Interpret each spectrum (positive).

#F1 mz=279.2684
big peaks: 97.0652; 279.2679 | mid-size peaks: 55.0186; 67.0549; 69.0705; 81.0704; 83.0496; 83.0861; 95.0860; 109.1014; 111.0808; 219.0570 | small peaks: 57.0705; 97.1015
The ion is C19H35O+. Eluted at 14.5 min.
Peaks:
279.2679 C19H35O+ precursor
111.0808 C7H11O+
109.1014 C8H13+
97.1015 C7H13+
97.0652 C6H9O+
95.0860 C7H11+
83.0861 C6H11+
83.0496 C5H7O+
81.0704 C6H9+
69.0705 C5H9+
67.0549 C5H7+
57.0705 C4H9+
55.0186 C3H3O+

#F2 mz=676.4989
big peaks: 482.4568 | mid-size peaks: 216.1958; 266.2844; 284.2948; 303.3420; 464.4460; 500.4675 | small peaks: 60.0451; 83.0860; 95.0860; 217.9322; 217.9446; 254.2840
Likely formula C36H69NO10 ([M+H]+, ion C36H70NO10+). Eluted at 14.9 min.
Peaks:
500.4675 C30H62NO4+
482.4568 C30H60NO3+
464.4460 C30H58NO2+
284.2948 C18H38NO+
266.2844 C18H36N+
254.2840 C17H36N+
216.1958 C12H26NO2+
95.0860 C7H11+
83.0860 C6H11+
60.0451 C2H6NO+
Ranked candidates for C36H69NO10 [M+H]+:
CCCCCCCCCCCCCCCC(O)C(COC1OC(C(=O)O)C(O)C(O)C1O)NC(=O)C(O)CCCCCCCCCC (in silico), p=0.19
not listed, p=0.81

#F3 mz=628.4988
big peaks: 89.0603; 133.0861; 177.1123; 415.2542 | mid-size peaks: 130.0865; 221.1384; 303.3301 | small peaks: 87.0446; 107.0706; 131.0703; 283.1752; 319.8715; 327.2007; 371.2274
Likely formula C32H66O10 ([M+NH4]+, ion C32H70NO10+). Class: Organooxygen compounds. Eluted at 13.4 min.
Peaks:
415.2542 C18H39O10+
371.2274 C16H35O9+
283.1752 C12H27O7+
221.1384 C10H21O5+
177.1123 C8H17O4+
133.0861 C6H13O3+
131.0703 C6H11O3+
107.0706 C4H11O3+
89.0603 C4H9O2+
87.0446 C4H7O2+
Ranked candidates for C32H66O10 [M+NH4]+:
CCCCCCCCCCCCCCOCCOCCOCCOCCOCCOCCOCCOCCOCCO, p=0.50
not listed, p=0.50

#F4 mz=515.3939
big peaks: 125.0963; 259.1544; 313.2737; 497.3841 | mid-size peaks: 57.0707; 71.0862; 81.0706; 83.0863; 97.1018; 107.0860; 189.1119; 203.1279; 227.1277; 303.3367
Likely formula C29H54O7 ([M+H]+, ion C29H55O7+). Class: Glycerolipids. Eluted at 13.7 min.
Peaks:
497.3841 C29H53O6+
313.2737 C19H37O3+
259.1544 C13H23O5+
227.1277 C12H19O4+
203.1279 C10H19O4+
189.1119 C9H17O4+
125.0963 C8H13O+
107.0860 C8H11+
97.1018 C7H13+
83.0863 C6H11+
81.0706 C6H9+
71.0862 C5H11+
57.0707 C4H9+
Ranked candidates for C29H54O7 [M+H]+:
CCCCCCCCCCCCCCCC(=O)OCC(CO)OC(=O)CCCCCCCC(=O)OC (in silico), p=0.06
CCCCCCCCCCCCCCCC(=O)OC(CO)COC(=O)CCCCCCCC(=O)OC (in silico), p=0.05
not listed, p=0.89

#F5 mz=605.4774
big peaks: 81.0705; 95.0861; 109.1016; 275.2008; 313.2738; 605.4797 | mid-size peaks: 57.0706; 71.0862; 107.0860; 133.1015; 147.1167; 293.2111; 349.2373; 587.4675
The ion is C37H65O6+. Eluted at 13.9 min.
Peaks:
605.4797 C37H65O6+ precursor
587.4675 C37H63O5+
349.2373 C21H33O4+
313.2738 C19H37O3+
293.2111 C18H29O3+
275.2008 C18H27O2+
147.1167 C11H15+
133.1015 C10H13+
109.1016 C8H13+
107.0860 C8H11+
95.0861 C7H11+
81.0705 C6H9+
71.0862 C5H11+
57.0706 C4H9+

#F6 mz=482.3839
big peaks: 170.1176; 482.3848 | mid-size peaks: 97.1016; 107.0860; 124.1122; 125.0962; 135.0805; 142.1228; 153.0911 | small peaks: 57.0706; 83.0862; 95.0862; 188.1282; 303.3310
Level 4: C28H52NO5+. Eluted at 13.5 min.
Peaks:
482.3848 C28H52NO5+ precursor
188.1282 C9H18NO3+
170.1176 C9H16NO2+
153.0911 C9H13O2+
142.1228 C8H16NO+
135.0805 C9H11O+
125.0962 C8H13O+
124.1122 C8H14N+
107.0860 C8H11+
97.1016 C7H13+
95.0862 C7H11+
57.0706 C4H9+

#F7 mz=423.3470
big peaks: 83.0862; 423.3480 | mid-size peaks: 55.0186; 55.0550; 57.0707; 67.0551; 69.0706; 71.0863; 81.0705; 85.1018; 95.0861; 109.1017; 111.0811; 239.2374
The ion is C26H47O4+. Eluted at 13.9 min.
Peaks:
423.3480 C26H47O4+ precursor
239.2374 C16H31O+
111.0811 C7H11O+
109.1017 C8H13+
95.0861 C7H11+
85.1018 C6H13+
83.0862 C6H11+
81.0705 C6H9+
71.0863 C5H11+
69.0706 C5H9+
67.0551 C5H7+
57.0707 C4H9+
55.0550 C4H7+
55.0186 C3H3O+

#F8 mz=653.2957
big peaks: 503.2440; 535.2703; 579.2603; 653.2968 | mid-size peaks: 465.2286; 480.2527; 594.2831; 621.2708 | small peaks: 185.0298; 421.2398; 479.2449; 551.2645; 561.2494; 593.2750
Likely formula C37H40N4O7 ([M+H]+, ion C37H41N4O7+). Class: Tetrapyrroles and derivatives. Eluted at 14.7 min.
Peaks:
653.2968 C37H41N4O7+ precursor
621.2708 C36H37N4O6+
594.2831 C35H38N4O5+•
579.2603 C34H35N4O5+
561.2494 C34H33N4O4+
Ranked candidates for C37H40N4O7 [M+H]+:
C=Cc1c(C)c2cc3nc(c4c5nc(cc6[nH]c(cc1[nH]2)c(C)c6CC)C(C)=C5C(=O)OC4(OC)C(=O)OC)C(CCC(=O)OC)C3C, p=0.30
C=Cc1c2[nH]c(c1C)C=C1N=C(C(=C(O)C(=O)OC)C3=NC(=CC4=NC(=C2)C(C)=C4CC)C(C)=C3C(=O)OC)C(CCC(=O)OC)C1C, p=0.24
CCC1=C(C=O)c2cc3[nH]c(cc4nc(c5c6[nH]c(cc1n2)c(C)c6C(=O)C5(OC)C(=O)OC)C(CCC(=O)OC)C4C)c(C)c3CC (in silico), p=0.03
not listed, p=0.43

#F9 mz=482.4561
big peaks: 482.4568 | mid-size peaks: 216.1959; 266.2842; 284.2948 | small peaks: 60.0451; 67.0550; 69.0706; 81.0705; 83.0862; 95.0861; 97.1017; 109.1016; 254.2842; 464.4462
The ion is C30H60NO3+. Class: Sphingolipids. Eluted at 14.8 min.
Peaks:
482.4568 C30H60NO3+ precursor
464.4462 C30H58NO2+
284.2948 C18H38NO+
266.2842 C18H36N+
254.2842 C17H36N+
216.1959 C12H26NO2+
109.1016 C8H13+
97.1017 C7H13+
95.0861 C7H11+
83.0862 C6H11+
81.0705 C6H9+
69.0706 C5H9+
67.0550 C5H7+
60.0451 C2H6NO+

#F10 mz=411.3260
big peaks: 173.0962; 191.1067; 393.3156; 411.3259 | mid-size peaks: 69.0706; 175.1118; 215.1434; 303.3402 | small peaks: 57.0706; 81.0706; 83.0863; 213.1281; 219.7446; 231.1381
The ion is C28H43O2+. Class: Steroids and steroid derivatives. Eluted at 14.3 min.
Peaks:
411.3259 C28H43O2+ precursor
393.3156 C28H41O+
231.1381 C15H19O2+
215.1434 C15H19O+
213.1281 C15H17O+
191.1067 C12H15O2+
175.1118 C12H15O+
173.0962 C12H13O+
83.0863 C6H11+
81.0706 C6H9+
69.0706 C5H9+
57.0706 C4H9+
Ranked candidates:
C=C(CCC(C)C1CCC2C3=C(CCC21C)C1(C)CCC(O)CC1=CC3=O)C(C)C as [M+H]+ (in silico), p=0.10
Ergosterol peroxide, CC(C)C(C)C=CC(C)C1CCC2C1(C)CCC1C23C=CC2(CC(O)CCC12C)OO3 as [M+H-H2O]+, p=0.04
not listed, p=0.86

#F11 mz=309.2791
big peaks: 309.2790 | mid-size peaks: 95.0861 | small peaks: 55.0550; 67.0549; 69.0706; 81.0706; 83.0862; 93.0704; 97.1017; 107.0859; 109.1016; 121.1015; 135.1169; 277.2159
The ion is C20H37O2+. Class: Fatty Acyls. Possibly formed in the source. Eluted at 14.0 min.
Peaks:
309.2790 C20H37O2+ precursor
135.1169 C10H15+
121.1015 C9H13+
109.1016 C8H13+
107.0859 C8H11+
97.1017 C7H13+
95.0861 C7H11+
93.0704 C7H9+
83.0862 C6H11+
81.0706 C6H9+
69.0706 C5H9+
67.0549 C5H7+
55.0550 C4H7+

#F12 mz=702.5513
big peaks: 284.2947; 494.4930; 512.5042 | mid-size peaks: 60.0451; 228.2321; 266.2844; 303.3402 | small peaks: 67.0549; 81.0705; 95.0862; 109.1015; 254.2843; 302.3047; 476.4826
Likely formula C39H75NO9 ([M+H]+, ion C39H76NO9+). Class: Sphingolipids. Eluted at 14.1 min.
Peaks:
512.5042 C32H66NO3+
494.4930 C32H64NO2+
476.4826 C32H62NO+
284.2947 C18H38NO+
266.2844 C18H36N+
254.2843 C17H36N+
228.2321 C14H30NO+
95.0862 C7H11+
81.0705 C6H9+
60.0451 C2H6NO+

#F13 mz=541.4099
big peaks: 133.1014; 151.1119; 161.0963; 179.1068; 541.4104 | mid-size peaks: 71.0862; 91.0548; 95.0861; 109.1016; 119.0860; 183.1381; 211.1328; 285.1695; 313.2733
Best formula C31H56O7 as [M+H]+; not identified further. Eluted at 14.2 min.
Peaks:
541.4104 C31H57O7+ precursor
285.1695 C15H25O5+
211.1328 C12H19O3+
183.1381 C11H19O2+
179.1068 C11H15O2+
161.0963 C11H13O+
151.1119 C10H15O+
133.1014 C10H13+
119.0860 C9H11+
109.1016 C8H13+
95.0861 C7H11+
91.0548 C7H7+
71.0862 C5H11+

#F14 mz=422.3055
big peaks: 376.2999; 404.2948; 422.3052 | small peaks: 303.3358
The ion is C28H40NO2+. Class: Prenol lipids. Eluted at 14.4 min.
Peaks:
422.3052 C28H40NO2+ precursor
404.2948 C28H38NO+
376.2999 C27H38N+

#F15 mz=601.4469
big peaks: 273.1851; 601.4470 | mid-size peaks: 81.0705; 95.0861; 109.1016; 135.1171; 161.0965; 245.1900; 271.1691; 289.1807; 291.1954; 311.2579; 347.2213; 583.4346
The ion is C37H61O6+. Eluted at 14.0 min.
Peaks:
601.4470 C37H61O6+ precursor
311.2579 C19H35O3+
291.1954 C18H27O3+
289.1807 C18H25O3+
273.1851 C18H25O2+
271.1691 C18H23O2+
245.1900 C17H25O+
161.0965 C11H13O+
135.1171 C10H15+
109.1016 C8H13+
95.0861 C7H11+
81.0705 C6H9+

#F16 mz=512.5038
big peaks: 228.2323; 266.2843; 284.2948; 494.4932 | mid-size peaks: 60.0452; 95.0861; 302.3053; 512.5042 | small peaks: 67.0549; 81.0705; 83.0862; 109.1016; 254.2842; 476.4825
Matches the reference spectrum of Cer 32:0;O2: C32H65NO3, ion [M+H]+. Sum composition; the individual chains are not resolved. Class: ceramide. Eluted at 14.2 min.
Peaks:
512.5042 C32H66NO3+ precursor
494.4932 C32H64NO2+
476.4825 C32H62NO+
302.3053 C18H40NO2+
284.2948 C18H38NO+
266.2843 C18H36N+
254.2842 C17H36N+
228.2323 C14H30NO+
109.1016 C8H13+
95.0861 C7H11+

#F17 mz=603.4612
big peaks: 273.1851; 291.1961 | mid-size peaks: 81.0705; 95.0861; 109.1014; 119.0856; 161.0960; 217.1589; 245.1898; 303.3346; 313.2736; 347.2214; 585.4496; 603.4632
Best ion formula, uncertain: C37H63O6+. Eluted at 14.7 min.
Peaks:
603.4632 C37H63O6+ precursor
347.2214 C21H31O4+
313.2736 C19H37O3+
291.1961 C18H27O3+
273.1851 C18H25O2+
245.1898 C17H25O+
217.1589 C15H21O+
161.0960 C11H13O+
119.0856 C9H11+
109.1014 C8H13+
95.0861 C7H11+
81.0705 C6H9+

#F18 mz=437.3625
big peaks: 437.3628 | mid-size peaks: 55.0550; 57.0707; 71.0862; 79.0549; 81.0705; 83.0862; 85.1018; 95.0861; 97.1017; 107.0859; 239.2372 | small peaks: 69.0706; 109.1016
The ion is C27H49O4+. Class: Glycerolipids. Eluted at 14.1 min.
Peaks:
437.3628 C27H49O4+ precursor
239.2372 C16H31O+
109.1016 C8H13+
107.0859 C8H11+
97.1017 C7H13+
95.0861 C7H11+
85.1018 C6H13+
83.0862 C6H11+
81.0705 C6H9+
79.0549 C6H7+
71.0862 C5H11+
69.0706 C5H9+
57.0707 C4H9+
55.0550 C4H7+

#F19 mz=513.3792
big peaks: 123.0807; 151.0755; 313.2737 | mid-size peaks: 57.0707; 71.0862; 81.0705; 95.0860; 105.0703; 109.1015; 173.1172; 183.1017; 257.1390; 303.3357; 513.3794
C29H53O7+ fits the precursor and fragments; [M+H]+ of C29H52O7. Structure not assigned. Eluted at 13.8 min.
Peaks:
513.3794 C29H53O7+ precursor
313.2737 C19H37O3+
257.1390 C13H21O5+
183.1017 C10H15O3+
173.1172 C9H17O3+
151.0755 C9H11O2+
123.0807 C8H11O+
109.1015 C8H13+
105.0703 C8H9+
95.0860 C7H11+
81.0705 C6H9+
71.0862 C5H11+
57.0707 C4H9+

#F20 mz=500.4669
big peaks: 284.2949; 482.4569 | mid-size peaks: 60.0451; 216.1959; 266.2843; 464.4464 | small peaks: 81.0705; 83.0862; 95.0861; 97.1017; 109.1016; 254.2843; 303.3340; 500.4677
The ion is C30H62NO4+. Class: Sphingolipids. Eluted at 14.8 min.
Peaks:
500.4677 C30H62NO4+ precursor
482.4569 C30H60NO3+
464.4464 C30H58NO2+
284.2949 C18H38NO+
266.2843 C18H36N+
254.2843 C17H36N+
216.1959 C12H26NO2+
97.1017 C7H13+
95.0861 C7H11+
83.0862 C6H11+
81.0705 C6H9+
60.0451 C2H6NO+

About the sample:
Listed for the study as a whole: Synechococcus, environmental samples
MS platform: Orbitrap QExactive HF
Preparation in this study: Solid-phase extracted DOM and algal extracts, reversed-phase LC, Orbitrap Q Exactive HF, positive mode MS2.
Sample metadata: material: algal extract
Title: DOM Interlab-LCMS 2021 - lab15
